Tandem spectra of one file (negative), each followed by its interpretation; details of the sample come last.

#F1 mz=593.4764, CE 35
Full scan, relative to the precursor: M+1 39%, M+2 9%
1) 171.102|6% <C9H15O3->
2) 193.122|3%
3) 211.133|8% <C12H19O3->
4) 281.247|79% <C18H33O2->
5) 293.211|21% <C18H29O3->
6) 311.221|100% <C18H31O4->
7) 329.232|9% <C18H33O5->
8) 593.476|69% <precursor>
Result: Ion formula C36H65O6-; adduct and structure open. Likely class: Fatty Acyls. Retention 199 s.

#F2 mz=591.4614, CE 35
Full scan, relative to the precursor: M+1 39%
1) 139.112|4% <C9H15O->
2) 171.102|36% <C9H15O3->
3) 201.112|7% <C10H17O4->
4) 211.133|5% <C12H19O3->
5) 275.200|5% <C18H27O2->
6) 279.231|80% <C18H31O2->
7) 281.247|29% <C18H33O2->
8) 291.195|15% <C18H27O3->
9) 293.211|25% <C18H29O3->
10) 295.226|16% <C18H31O3->
11) 309.205|35% <C18H29O4->
12) 311.221|100% <C18H31O4->
13) 329.232|8% <C18H33O5->
14) 591.460|84% <precursor>
Result: Ion formula C36H63O6-; adduct and structure open. Retention 199 s.

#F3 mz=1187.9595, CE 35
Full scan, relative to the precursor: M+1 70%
1) 171.102|6% <C9H15O3->
2) 197.117|2%
3) 211.133|10% <C12H19O3->
4) 279.232|3%
5) 281.247|85% <C18H33O2->
6) 293.211|22% <C18H29O3->
7) 311.221|100% <C18H31O4->
8) 329.232|9% <C18H33O5->
9) 593.476|90%
Result: Ion formula C72H131O12-; adduct and structure open. Likely class: Fatty Acyls. Another ion of the same compound would help confirm this. Retention 200 s.

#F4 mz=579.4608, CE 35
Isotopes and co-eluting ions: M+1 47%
1) 171.102|19% <C9H15O3->
2) 185.117|3%
3) 197.117|4% <C11H17O3->
4) 201.112|4%
5) 211.133|4% <C12H19O3->
6) 267.232|64% <C17H31O2->
7) 281.247|8% <C18H33O2->
8) 293.211|9% <C18H29O3->
9) 297.206|6% <C17H29O4->
10) 311.221|100% <C18H31O4->
11) 329.232|3%
12) 517.497|6%
13) 561.484|5%
14) 579.460|38% <precursor>
Result: Ion formula C35H63O6-; adduct and structure open. Likely class: Fatty Acyls. Retention 200 s.

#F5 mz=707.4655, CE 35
1) 112.985|65% <C2F3O2->
2) 279.233|66%
3) 281.248|100% <C18H33O2->
4) 311.223|83%
5) 499.334|77% <C29H46F3O3->
Result: Ion formula C38H66F3O8-; adduct and structure open. Likely class: Fatty Acyls. Another ion of the same compound would help confirm this. Retention 202 s.

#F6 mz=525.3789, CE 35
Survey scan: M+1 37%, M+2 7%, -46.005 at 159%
1) 109.065|3%
2) 127.076|7% <C7H11O2->
3) 136.052|3%
4) 137.060|40% <C8H9O2->
5) 151.076|4% <C9H11O2->
6) 155.071|11% <C8H11O3->
7) 165.091|7% <C10H13O2->
8) 193.086|13% <C11H13O3->
9) 281.284|6% <C19H37O->
10) 323.294|6% <C21H39O2->
11) 341.281|2%
12) 341.304|62% <C21H41O3->
13) 419.351|100% <C27H47O3->
14) 479.372|9% <C29H51O5->
Result: Ion formula C30H53O7-; adduct and structure open. Retention 206 s.

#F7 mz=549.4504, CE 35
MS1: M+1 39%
1) 155.107|2%
2) 171.102|4%
3) 251.200|12%
4) 253.216|7% <C16H29O2->
5) 254.219|5%
6) 269.211|100% <C16H29O3->
7) 271.227|6% <C16H31O3->
8) 281.247|22% <C18H33O2->
9) 295.227|2% <C18H31O3->
10) 296.230|4%
11) 297.242|11% <C18H33O3->
12) 299.258|28%
Result: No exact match. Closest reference: *OC(C=CCCCCCCCC)CCCCCCC(=O)O with * = one 16:1 acyl chain ([M-H]- 533.4575), shifted by +15.9949 (+O). Likely C34H62O5, observed as [M-H]-. The formula is firmer than the structure. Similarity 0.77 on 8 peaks. Retention 207 s.

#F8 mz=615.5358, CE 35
1) 279.231|5% <C18H31O2->
2) 281.248|2%
3) 283.263|100% <C18H35O2->
4) 309.278|3%
5) 335.221|6% <C20H31O4->
6) 615.531|3% <precursor>
Result: Likely formula C40H72O4 ([M-H]-, ion C40H71O4-). Retention 207 s.
Candidates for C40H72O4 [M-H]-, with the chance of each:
  9-octadecanoyloxydocosa-10,13,16-trienoic acid, CCCCCC=CCC=CCC=CC(CCCCCCCC(=O)O)OC(=O)CCCCCCCCCCCCCCCCC, p=0.28
  none of these, p=0.72

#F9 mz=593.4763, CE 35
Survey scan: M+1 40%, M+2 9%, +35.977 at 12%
1) 171.102|11% <C9H15O3->
2) 181.123|2%
3) 197.117|3%
4) 199.133|2%
5) 201.112|2%
6) 211.133|8% <C12H19O3->
7) 275.200|2%
8) 281.247|65% <C18H33O2->
9) 293.211|20% <C18H29O3->
10) 295.227|2%
11) 311.221|100% <C18H31O4->
12) 313.237|2%
13) 329.232|4% <C18H33O5->
14) 593.477|40% <precursor>
Result: Ion formula C36H65O6-; adduct and structure open. Retention 209 s.

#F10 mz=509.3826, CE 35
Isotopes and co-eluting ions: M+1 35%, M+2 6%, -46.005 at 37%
1) 121.065|5% <C8H9O->
2) 135.081|5% <C9H11O->
3) 137.060|13% <C8H9O2->
4) 139.076|30% <C8H11O2->
5) 153.091|4%
6) 243.770|4%
7) 296.361|4%
8) 323.294|6% <C21H39O2->
9) 403.357|5% <C27H47O2->
10) 421.367|100% <C27H49O3->
11) 429.764|4%
12) 445.371|4% <C29H49O3->
13) 460.204|4%
14) 463.378|47% <C29H51O4->
Result: Ion formula C30H53O6-; adduct and structure open. Retention 209 s.

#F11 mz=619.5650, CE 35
1) 199.133|4%
2) 211.133|4%
3) 279.232|38% <C18H31O2->
4) 281.247|18% <C18H33O2->
5) 293.211|14% <C18H29O3->
6) 295.227|3%
7) 307.263|12% <C20H35O2->
8) 309.279|100% <C20H37O2->
9) 311.221|19% <C18H31O4->
10) 319.226|5% <C20H31O3->
11) 321.242|4%
12) 337.237|17% <C20H33O4->
13) 339.253|27% <C20H35O4->
14) 573.452|20%
Result: Ion formula C40H75O4-; adduct and structure open. Likely class: Fatty Acyls. Retention 209 s.

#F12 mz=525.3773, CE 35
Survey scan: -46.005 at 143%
1) 104.946|11%
2) 137.060|43% <C8H9O2->
3) 155.071|12% <C8H11O3->
4) 188.185|10%
5) 227.201|16% <C14H27O2->
6) 254.220|21%
7) 281.283|14% <C19H37O->
8) 341.304|65% <C21H41O3->
9) 345.899|10%
10) 349.726|9%
11) 419.351|100% <C27H47O3->
12) 426.964|11%
13) 440.496|12%
14) 479.373|19% <C29H51O5->
Result: Ion formula C30H53O7-; adduct and structure open. Retention 209 s.

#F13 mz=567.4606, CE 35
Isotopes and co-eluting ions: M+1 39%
1) 171.102|10% <C9H15O3->
2) 197.117|4%
3) 199.133|2%
4) 211.133|7% <C12H19O3->
5) 253.216|5% <C16H29O2->
6) 255.232|51% <C16H31O2->
7) 267.195|2%
8) 281.247|4% <C18H33O2->
9) 285.206|7% <C16H29O4->
10) 293.211|11% <C18H29O3->
11) 311.221|100% <C18H31O4->
12) 313.237|11% <C18H33O4->
13) 329.232|4% <C18H33O5->
14) 567.460|49% <precursor>
Result: Ion formula C34H63O6-; adduct and structure open. Retention 211 s.

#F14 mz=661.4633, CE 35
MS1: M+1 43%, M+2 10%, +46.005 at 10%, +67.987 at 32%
1) 171.102|10% <C9H15O3->
2) 193.084|4%
3) 207.099|6% <C10H16NaO3->
4) 211.133|6% <C12H19O3->
5) 219.099|5% <C11H16NaO3->
6) 233.115|10% <C12H18NaO3->
7) 281.247|46%
8) 293.211|9%
9) 311.221|59%
10) 321.239|4%
11) 333.203|13%
12) 593.476|22%
13) 615.458|100% <C36H64NaO6->
14) 661.464|13% <precursor>
Result: Ion formula C37H66NaO8-; adduct and structure open. Another ion of the same compound would help confirm this. Retention 211 s.

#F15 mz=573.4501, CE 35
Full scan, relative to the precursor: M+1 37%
1) 171.102|5% <C9H15O3->
2) 211.133|2%
3) 253.216|4% <C16H29O2->
4) 275.200|10% <C18H27O2->
5) 277.216|6% <C18H29O2->
6) 279.232|100% <C18H31O2->
7) 281.247|3%
8) 293.211|68% <C18H29O3->
9) 295.226|5% <C18H31O3->
10) 311.221|10% <C18H31O4->
11) 573.450|65% <precursor>
Result: Ion formula C36H61O5-; adduct and structure open. Likely class: Fatty Acyls. Retention 212 s.

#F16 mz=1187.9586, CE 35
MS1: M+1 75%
1) 171.102|10% <C9H15O3->
2) 197.117|4%
3) 211.133|9% <C12H19O3->
4) 281.247|46% <C18H33O2->
5) 282.250|12%
6) 293.210|12% <C18H29O3->
7) 311.221|100% <C18H31O4->
8) 312.225|26%
9) 329.232|4% <C18H33O5->
10) 465.724|3%
11) 593.476|48%
12) 594.479|46%
13) 694.886|3%
14) 933.602|3%
Result: Ion formula C72H131O12-; adduct and structure open. Likely class: Fatty Acyls. Another ion of the same compound would help confirm this. Retention 212 s.

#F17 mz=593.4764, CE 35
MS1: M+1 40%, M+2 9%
1) 171.102|9% <C9H15O3->
2) 197.117|3%
3) 211.133|9% <C12H19O3->
4) 281.247|56% <C18H33O2->
5) 293.211|17% <C18H29O3->
6) 311.221|100% <C18H31O4->
7) 329.232|5% <C18H33O5->
8) 575.466|2%
9) 593.477|42% <precursor>
Result: Ion formula C36H65O6-; adduct and structure open. Retention 212 s.

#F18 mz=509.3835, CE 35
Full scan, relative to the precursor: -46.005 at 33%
1) 70.904|19%
2) 137.060|35% <C8H9O2->
3) 139.076|100% <C8H11O2->
4) 222.282|21%
5) 228.736|24%
6) 234.283|20%
7) 327.681|25%
8) 421.367|53% <C27H49O3->
9) 463.380|51% <C29H51O4->
Result: Ion formula C30H53O6-; adduct and structure open. Retention 213 s.

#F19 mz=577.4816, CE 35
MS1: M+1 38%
1) 155.107|1%
2) 183.138|2% <C11H19O2->
3) 185.117|1%
4) 195.138|9% <C12H19O2->
5) 209.154|1%
6) 277.216|14% <C18H29O2->
7) 279.232|10% <C18H31O2->
8) 280.235|1%
9) 281.247|10% <C18H33O2->
10) 295.226|42% <C18H31O3->
11) 296.230|1%
12) 297.242|33% <C18H33O3->
13) 299.258|18% <C18H35O3->
14) 577.481|100% <precursor>
Result: Ion formula C36H65O5-; adduct and structure open. Likely class: Fatty Acyls. Retention 213 s.

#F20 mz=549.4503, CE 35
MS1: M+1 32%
1) 183.138|3%
2) 195.138|5% <C12H19O2->
3) 251.200|3%
4) 253.216|100% <C16H29O2->
5) 269.211|21% <C16H29O3->
6) 277.216|8% <C18H29O2->
7) 279.231|29% <C18H31O2->
8) 281.248|3%
9) 287.221|4%
10) 295.226|71% <C18H31O3->
11) 313.237|16% <C18H33O4->
12) 549.450|79% <precursor>
Result: Ion formula C34H61O5-; adduct and structure open. Likely class: Fatty Acyls. Retention 213 s.

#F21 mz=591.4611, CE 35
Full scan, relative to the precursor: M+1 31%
1) 171.102|16% <C9H15O3->
2) 197.117|7% <C11H17O3->
3) 209.118|8% <C12H17O3->
4) 253.216|16% <C16H29O2->
5) 269.211|8% <C16H29O3->
6) 279.232|35% <C18H31O2->
7) 281.247|86% <C18H33O2->
8) 291.195|39% <C18H27O3->
9) 293.210|12% <C18H29O3->
10) 309.206|100% <C18H29O4->
11) 311.221|54% <C18H31O4->
12) 327.216|17% <C18H31O5->
13) 545.418|9% <C34H57O5->
14) 591.461|82% <precursor>
Result: Ion formula C36H63O6-; adduct and structure open. Retention 214 s.

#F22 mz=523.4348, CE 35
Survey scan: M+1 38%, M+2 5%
1) 171.102|4% <C9H15O3->
2) 225.184|17% <C14H25O2->
3) 227.200|46% <C14H27O2->
4) 241.179|19% <C14H25O3->
5) 253.216|55% <C16H29O2->
6) 269.211|45% <C16H29O3->
7) 277.215|9% <C18H29O2->
8) 281.247|36% <C18H33O2->
9) 287.221|4% <C16H31O4->
10) 295.226|34% <C18H31O3->
11) 297.242|23% <C18H33O3->
12) 313.237|8% <C18H33O4->
13) 477.355|5%
14) 523.434|100% <precursor>
Result: Likely formula C32H60O5 ([M-H]-, ion C32H59O5-). Retention 214 s.
Candidates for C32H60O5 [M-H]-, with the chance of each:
  CCCCCC=CCC(O)C(CCCCCCCC(=O)O)OC(=O)CCCCCCCCCCCCC (in silico), p=0.07
  none of these, p=0.93

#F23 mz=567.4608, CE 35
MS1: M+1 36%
1) 171.102|17% <C9H15O3->
2) 185.117|3%
3) 201.112|4%
4) 211.133|6% <C12H19O3->
5) 253.216|5% <C16H29O2->
6) 255.232|56% <C16H31O2->
7) 281.247|8% <C18H33O2->
8) 285.206|10% <C16H29O4->
9) 293.211|12% <C18H29O3->
10) 311.221|100% <C18H31O4->
11) 313.237|11% <C18H33O4->
12) 329.232|5% <C18H33O5->
13) 521.419|4%
14) 567.460|48% <precursor>
Result: Ion formula C34H63O6-; adduct and structure open. Likely class: Fatty Acyls. Retention 214 s.

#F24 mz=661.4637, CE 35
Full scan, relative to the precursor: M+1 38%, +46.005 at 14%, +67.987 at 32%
1) 171.102|8% <C9H15O3->
2) 193.084|5% <C9H14NaO3->
3) 211.133|6% <C12H19O3->
4) 219.099|4%
5) 233.115|17% <C12H18NaO3->
6) 281.247|49%
7) 293.211|9%
8) 311.221|55%
9) 315.192|3%
10) 319.224|3%
11) 333.203|11%
12) 593.476|16%
13) 615.458|100% <C36H64NaO6->
14) 661.463|8% <precursor>
Result: Ion formula C37H66NaO8-; adduct and structure open. Another ion of the same compound would help confirm this. Retention 215 s.

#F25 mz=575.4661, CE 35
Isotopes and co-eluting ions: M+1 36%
1) 183.138|4%
2) 195.138|5% <C12H19O2->
3) 277.216|9% <C18H29O2->
4) 279.232|100% <C18H31O2->
5) 281.247|4% <C18H33O2->
6) 293.211|8% <C18H29O3->
7) 295.226|65% <C18H31O3->
8) 297.242|3%
9) 313.237|13% <C18H33O4->
10) 575.465|69% <precursor>
Result: Ion formula C36H63O5-; adduct and structure open. Likely class: Fatty Acyls. Retention 215 s.

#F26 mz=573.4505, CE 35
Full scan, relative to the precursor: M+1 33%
1) 171.102|9% <C9H15O3->
2) 193.123|3%
3) 211.133|5% <C12H19O3->
4) 253.216|3%
5) 275.200|8% <C18H27O2->
6) 277.216|7% <C18H29O2->
7) 279.232|100% <C18H31O2->
8) 281.247|9% <C18H33O2->
9) 291.195|4%
10) 293.211|69% <C18H29O3->
11) 295.226|8% <C18H31O3->
12) 297.243|3%
13) 311.221|12% <C18H31O4->
14) 573.451|64% <precursor>
Result: Ion formula C36H61O5-; adduct and structure open. Retention 215 s.

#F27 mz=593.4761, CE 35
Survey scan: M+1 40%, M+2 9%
1) 139.112|2%
2) 171.102|9% <C9H15O3->
3) 185.117|3%
4) 197.117|3%
5) 201.112|2%
6) 211.133|7% <C12H19O3->
7) 275.200|2%
8) 281.247|61% <C18H33O2->
9) 293.211|14% <C18H29O3->
10) 311.221|100% <C18H31O4->
11) 329.232|4% <C18H33O5->
12) 593.476|47% <precursor>
Result: Ion formula C36H65O6-; adduct and structure open. Likely class: Fatty Acyls. Retention 216 s.

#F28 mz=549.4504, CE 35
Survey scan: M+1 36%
1) 171.102|5% <C9H15O3->
2) 195.138|3%
3) 251.201|3%
4) 253.216|100% <C16H29O2->
5) 255.231|2%
6) 267.195|3%
7) 269.211|35% <C16H29O3->
8) 277.216|11% <C18H29O2->
9) 279.232|49% <C18H31O2->
10) 281.247|5% <C18H33O2->
11) 287.222|7% <C16H31O4->
12) 295.227|66% <C18H31O3->
13) 313.237|9% <C18H33O4->
14) 549.451|85% <precursor>
Result: Ion formula C34H61O5-; adduct and structure open. Likely class: Fatty Acyls. Retention 216 s.

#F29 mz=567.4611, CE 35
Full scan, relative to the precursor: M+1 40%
1) 171.102|19% <C9H15O3->
2) 185.117|3%
3) 201.112|5% <C10H17O4->
4) 211.133|6% <C12H19O3->
5) 253.216|6% <C16H29O2->
6) 255.232|60% <C16H31O2->
7) 281.247|10% <C18H33O2->
8) 285.206|11% <C16H29O4->
9) 293.211|11% <C18H29O3->
10) 311.221|100% <C18H31O4->
11) 313.237|11% <C18H33O4->
12) 329.232|5% <C18H33O5->
13) 521.419|7% <C32H57O5->
14) 567.460|54% <precursor>
Result: Ion formula C34H63O6-; adduct and structure open. Likely class: Fatty Acyls. Retention 218 s.

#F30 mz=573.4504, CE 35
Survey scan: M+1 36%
1) 171.102|10% <C9H15O3->
2) 242.072|3%
3) 246.919|3%
4) 253.216|6% <C16H29O2->
5) 275.200|14% <C18H27O2->
6) 279.232|100% <C18H31O2->
7) 281.247|14% <C18H33O2->
8) 291.195|8% <C18H27O3->
9) 293.211|58% <C18H29O3->
10) 295.226|5% <C18H31O3->
11) 311.221|14% <C18H31O4->
12) 435.353|3%
13) 536.556|3%
14) 573.451|53% <precursor>
Result: Ion formula C36H61O5-; adduct and structure open. Retention 218 s.

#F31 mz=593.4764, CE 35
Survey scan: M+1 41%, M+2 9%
1) 139.112|4%
2) 171.102|20% <C9H15O3->
3) 185.118|3%
4) 197.118|3%
5) 201.112|5% <C10H17O4->
6) 211.133|6% <C12H19O3->
7) 275.201|3%
8) 281.248|72% <C18H33O2->
9) 293.211|13% <C18H29O3->
10) 311.222|100% <C18H31O4->
11) 329.232|5% <C18H33O5->
12) 593.477|44% <precursor>
Result: Ion formula C36H65O6-; adduct and structure open. Likely class: Fatty Acyls. Retention 219 s.

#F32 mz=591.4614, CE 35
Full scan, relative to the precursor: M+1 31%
1) 157.086|8% <C8H13O3->
2) 171.102|9% <C9H15O3->
3) 246.955|6%
4) 253.216|13% <C16H29O2->
5) 279.232|21% <C18H31O2->
6) 281.247|64% <C18H33O2->
7) 291.195|37% <C18H27O3->
8) 293.211|11% <C18H29O3->
9) 295.227|8% <C18H31O3->
10) 309.206|100% <C18H29O4->
11) 311.221|43% <C18H31O4->
12) 327.216|18% <C18H31O5->
13) 545.418|7% <C34H57O5->
14) 591.462|43% <precursor>
Result: Ion formula C36H63O6-; adduct and structure open. Likely class: Fatty Acyls. Retention 219 s.

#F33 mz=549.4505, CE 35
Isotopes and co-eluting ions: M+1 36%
1) 171.102|4% <C9H15O3->
2) 251.201|3%
3) 253.216|100% <C16H29O2->
4) 267.195|3%
5) 269.211|25% <C16H29O3->
6) 277.216|10% <C18H29O2->
7) 279.232|40% <C18H31O2->
8) 281.247|4%
9) 287.221|5% <C16H31O4->
10) 295.227|65% <C18H31O3->
11) 313.237|11% <C18H33O4->
12) 549.451|74% <precursor>
Result: Ion formula C34H61O5-; adduct and structure open. Retention 219 s.

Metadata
Sample origin: Homo sapiens
MS platform: Obitrap ID-X Tribrid
Material: tibial bone
Time: 872 days post-mortem
Clinical group: deceased body donor
Decomposition stage: Skeletonised
Method: HILIC, negative ESI, metabolomics
Dataset: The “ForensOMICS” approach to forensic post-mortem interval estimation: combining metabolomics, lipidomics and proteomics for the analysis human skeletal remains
